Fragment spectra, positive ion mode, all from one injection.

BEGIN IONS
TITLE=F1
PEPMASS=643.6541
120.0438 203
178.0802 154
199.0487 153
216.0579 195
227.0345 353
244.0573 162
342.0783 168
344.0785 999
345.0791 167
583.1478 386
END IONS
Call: No confident match or formula. Retention time: 2.8 min.

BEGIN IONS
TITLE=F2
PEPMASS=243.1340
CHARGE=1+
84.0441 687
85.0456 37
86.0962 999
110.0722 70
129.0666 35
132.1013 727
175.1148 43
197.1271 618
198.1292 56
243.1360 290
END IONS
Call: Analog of Pyroglutamylvaline (CC(C)C(NC(=O)C1CCC(=O)N1)C(=O)O); mass difference +14.0157, +CH2. (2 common, 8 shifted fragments) That gives C11H18N2O4 ([M+H]+). Likely change: one more CH2 (methylated form or homolog). Treat the relationship as a lead only. Retention time: 2.3 min.
Peak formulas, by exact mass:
  84.0441: C4H6NO+
  86.0962: C5H12N+
  129.0666: C5H9N2O2+
  132.1013: C6H14NO2+
  197.1271: C10H17N2O2+ loss of CH2O2
  243.1360: precursor

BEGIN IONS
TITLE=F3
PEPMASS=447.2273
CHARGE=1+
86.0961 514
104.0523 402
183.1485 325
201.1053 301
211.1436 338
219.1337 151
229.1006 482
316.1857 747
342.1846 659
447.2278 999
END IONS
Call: C19H35N4O6S+; most likely C19H34N4O6S as [M+H]+. No structure assigned. Estimated probability 0.98. Retention time: 2.1 min.
Structure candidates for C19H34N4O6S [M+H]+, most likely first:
  CSCCC(N)C(=O)N1CCCC1C(=O)NC(CC(C)C)C(=O)NC(CO)C(=O)O (in silico) (0.08)
  CCC(C)C(NC(=O)C1CCCN1C(=O)C(N)CCSC)C(=O)NC(CO)C(=O)O (in silico) (0.07)
  not listed (0.85)
Peak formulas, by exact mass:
  86.0961: C5H12N+
  104.0523: C4H10NS+
  183.1485: C10H19N2O+
  201.1053: C9H17N2OS+
  211.1436: C11H19N2O2+
  219.1337: C9H19N2O4+
  342.1846: C16H28N3O3S+

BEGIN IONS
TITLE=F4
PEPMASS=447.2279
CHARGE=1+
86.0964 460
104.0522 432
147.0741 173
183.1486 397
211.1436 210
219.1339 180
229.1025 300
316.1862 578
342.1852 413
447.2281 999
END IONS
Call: C19H35N4O6S+; most likely C19H34N4O6S as [M+H]+. No structure assigned. Estimated probability 0.97. Retention time: 2.1 min.
Structure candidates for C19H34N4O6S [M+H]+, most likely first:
  CSCCC(N)C(=O)N1CCCC1C(=O)NC(CC(C)C)C(=O)NC(CO)C(=O)O (in silico) (0.08)
  CCC(C)C(NC(=O)C1CCCN1C(=O)C(N)CCSC)C(=O)NC(CO)C(=O)O (in silico) (0.07)
  not listed (0.85)
Peak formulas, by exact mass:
  86.0964: C5H12N+
  104.0522: C4H10NS+
  183.1486: C10H19N2O+
  211.1436: C11H19N2O2+
  219.1339: C9H19N2O4+
  229.1025: C15H17S+
  316.1862: C14H26N3O5+
  342.1852: C16H28N3O3S+
  447.2281: precursor

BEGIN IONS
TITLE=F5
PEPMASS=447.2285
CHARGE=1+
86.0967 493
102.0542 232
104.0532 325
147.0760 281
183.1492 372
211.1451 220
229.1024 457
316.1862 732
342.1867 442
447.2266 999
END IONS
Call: C19H35N4O6S+; most likely C19H34N4O6S as [M+H]+. No structure assigned. Estimated probability 0.96. Retention time: 2.1 min.
Structure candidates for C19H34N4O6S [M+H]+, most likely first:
  CSCCC(N)C(=O)N1CCCC1C(=O)NC(CC(C)C)C(=O)NC(CO)C(=O)O (in silico) (0.08)
  CCC(C)C(NC(=O)C1CCCN1C(=O)C(N)CCSC)C(=O)NC(CO)C(=O)O (in silico) (0.07)
  not listed (0.85)
Peak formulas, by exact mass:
  86.0967: C5H12N+
  102.0542: C4H8NO2+
  104.0532: C4H10NS+
  147.0760: C5H11N2O3+
  183.1492: C10H19N2O+
  211.1451: C11H19N2O2+
  229.1024: C15H17S+
  316.1862: C14H26N3O5+

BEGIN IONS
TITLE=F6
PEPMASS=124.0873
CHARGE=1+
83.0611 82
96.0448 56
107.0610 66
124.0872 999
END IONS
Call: The ion is C6H10N3+. Class: Diazines. Estimated probability 1.00. Retention time: 5.4 min.
Peak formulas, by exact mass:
  83.0611: C4H7N2+ loss of C2H3N
  107.0610: C6H7N2+ loss of NH3
  124.0872: precursor

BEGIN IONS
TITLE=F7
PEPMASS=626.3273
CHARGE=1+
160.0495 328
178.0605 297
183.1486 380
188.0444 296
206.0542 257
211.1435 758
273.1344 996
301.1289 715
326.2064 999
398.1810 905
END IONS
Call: C31H44N7O7+; most likely C31H43N7O7 as [M+H]+. No structure assigned. Class: Carboxylic acids and derivatives. Estimated probability 0.96. Retention time: 3.1 min.
Peak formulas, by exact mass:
  160.0495: C8H6N3O+
  178.0605: C8H8N3O2+
  183.1486: C10H19N2O+
  188.0444: C9H6N3O2+
  211.1435: C11H19N2O2+
  398.1810: C20H24N5O4+

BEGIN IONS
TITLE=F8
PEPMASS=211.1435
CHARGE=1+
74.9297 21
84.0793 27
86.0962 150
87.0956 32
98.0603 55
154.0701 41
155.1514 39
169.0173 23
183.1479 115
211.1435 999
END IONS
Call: The ion is C11H19N2O2+. Class: Carboxylic acids and derivatives. Estimated probability 0.99. Retention time: 4.4 min.
Structure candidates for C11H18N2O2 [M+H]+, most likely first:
  Cyclo(proline-leucine), CC(C)CC1NC(=O)C2CCCN2C1=O (0.17)
  CCCCC1NC(=O)C2CCCN2C1=O (0.06)
  not listed (0.77)
Peak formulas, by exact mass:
  86.0962: C5H12N+
  98.0603: C5H8NO+
  183.1479: C10H19N2O+ loss of CO
  211.1435: precursor

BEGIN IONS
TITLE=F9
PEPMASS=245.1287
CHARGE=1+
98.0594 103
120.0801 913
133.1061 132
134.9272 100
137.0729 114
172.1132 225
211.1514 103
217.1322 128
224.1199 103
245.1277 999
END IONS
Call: C14H17N2O2+; most likely C14H16N2O2 as [M+H]+. No structure assigned. Estimated probability 0.91. Retention time: 4.0 min.
Structure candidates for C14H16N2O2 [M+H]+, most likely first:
  cyclo(L-Phe-D-Pro), O=C1NC(Cc2ccccc2)C(=O)N2CCCC12 (0.21)
  not listed (0.79)
Peak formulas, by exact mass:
  98.0594: C5H8NO+
  120.0801: C8H10N+
  217.1322: C13H17N2O+ loss of CO
  245.1277: precursor

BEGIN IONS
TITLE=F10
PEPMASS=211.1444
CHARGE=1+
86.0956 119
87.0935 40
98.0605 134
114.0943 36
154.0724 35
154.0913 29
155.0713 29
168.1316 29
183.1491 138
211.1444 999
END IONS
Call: The ion is C11H19N2O2+. Class: Carboxylic acids and derivatives. Estimated probability 1.00. Retention time: 4.7 min.
Structure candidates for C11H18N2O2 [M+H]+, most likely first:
  Cyclo(proline-leucine), CC(C)CC1NC(=O)C2CCCN2C1=O (0.43)
  CCCCC1NC(=O)C2CCCN2C1=O (0.05)
  not listed (0.52)
Peak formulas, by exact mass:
  86.0956: C5H12N+
  98.0605: C5H8NO+
  154.0724: C7H10N2O2+•
  183.1491: C10H19N2O+ loss of CO
  211.1444: precursor

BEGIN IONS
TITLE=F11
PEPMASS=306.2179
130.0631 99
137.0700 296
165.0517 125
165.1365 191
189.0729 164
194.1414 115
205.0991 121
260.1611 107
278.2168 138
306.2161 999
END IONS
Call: No confident match or formula. Retention time: 3.2 min.

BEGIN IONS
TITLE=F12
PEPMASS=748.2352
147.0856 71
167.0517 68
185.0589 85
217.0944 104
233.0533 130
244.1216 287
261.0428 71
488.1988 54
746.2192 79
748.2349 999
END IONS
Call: Not annotated. Retention time: 2.4 min.

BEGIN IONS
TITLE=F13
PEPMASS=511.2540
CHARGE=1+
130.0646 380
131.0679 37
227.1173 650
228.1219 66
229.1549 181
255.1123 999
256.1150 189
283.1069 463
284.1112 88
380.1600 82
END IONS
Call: C27H35N4O6+; most likely C27H34N4O6 as [M+H]+. No structure assigned. Estimated probability 0.96. Retention time: 3.0 min.
Peak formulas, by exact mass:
  130.0646: C9H8N+
  227.1173: C14H15N2O+
  229.1549: C11H21N2O3+
  255.1123: C15H15N2O2+
  283.1069: C16H15N2O3+
  380.1600: C21H22N3O4+

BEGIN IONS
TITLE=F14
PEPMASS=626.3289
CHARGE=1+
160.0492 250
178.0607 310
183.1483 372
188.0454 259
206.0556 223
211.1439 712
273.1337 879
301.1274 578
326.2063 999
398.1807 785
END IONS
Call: C31H44N7O7+; most likely C31H43N7O7 as [M+H]+. No structure assigned. Estimated probability 0.96. Retention time: 3.1 min.
Peak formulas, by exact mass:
  160.0492: C8H6N3O+
  178.0607: C8H8N3O2+
  183.1483: C10H19N2O+
  188.0454: C9H6N3O2+
  206.0556: C9H8N3O3+
  211.1439: C11H19N2O2+
  398.1807: C20H24N5O4+

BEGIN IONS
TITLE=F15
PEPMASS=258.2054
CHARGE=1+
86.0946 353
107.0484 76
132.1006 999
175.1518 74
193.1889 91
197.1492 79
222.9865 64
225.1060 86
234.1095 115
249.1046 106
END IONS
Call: C14H28NO3+; most likely C14H27NO3 as [M+H]+. No structure assigned. Class: Carboxylic acids and derivatives. Estimated probability 0.96. Retention time: 3.8 min.
Structure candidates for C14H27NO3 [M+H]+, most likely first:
  Leu-C8:0, CCCCCCCC(=O)NC(CC(C)C)C(=O)O (0.31)
  3-methyl-2-(octanoylamino)pentanoic acid, CCCCCCCC(=O)NC(C(=O)O)C(C)CC (in silico) (0.03)
  not listed (0.66)
Peak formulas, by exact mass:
  107.0484: C7H7O+
  132.1006: C6H14NO2+

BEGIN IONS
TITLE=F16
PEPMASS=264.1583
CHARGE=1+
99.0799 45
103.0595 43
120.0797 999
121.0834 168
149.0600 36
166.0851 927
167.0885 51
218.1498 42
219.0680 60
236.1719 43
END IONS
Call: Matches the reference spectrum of Phe-C6:0. Formula C15H21NO3, ion [M+H]+, structure CCCCCC(=O)NC(Cc1ccccc1)C(=O)O. Retention time: 3.2 min.
Peak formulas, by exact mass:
  99.0799: C6H11O+
  120.0797: C8H10N+ phenylalanine immonium
  149.0600: C9H9O2+
  166.0851: C9H12NO2+ loss of C6H10O

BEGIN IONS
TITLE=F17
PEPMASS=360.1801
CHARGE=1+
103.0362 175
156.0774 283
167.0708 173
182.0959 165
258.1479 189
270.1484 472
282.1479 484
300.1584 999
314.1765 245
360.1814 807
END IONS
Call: C20H26NO5+; most likely C20H25NO5 as [M+H]+. No structure assigned. Estimated probability 0.94. Retention time: 3.2 min.
Peak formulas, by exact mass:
  167.0708: C9H11O3+
  182.0959: C13H12N+
  258.1479: C16H20NO2+
  270.1484: C17H20NO2+ loss of C3H6O3
  282.1479: C18H20NO2+ loss of C2H6O3
  300.1584: C18H22NO3+ loss of C2H4O2
  314.1765: C19H24NO3+ loss of CH2O2
  360.1814: precursor

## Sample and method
Organism listed for the study: Homo sapiens
Acquired on: maXis
Sample: setting: anaerobic; method: C18 reverse phase, positive ESI, maXis Impact HD; medium: tryptic soy broth; extract: SPE, 100% methanol elution; material: culture supernatant; strain: Bifidobacterium longum subsp. longum 1-6B
Data set: HMP cultures full set
Accession: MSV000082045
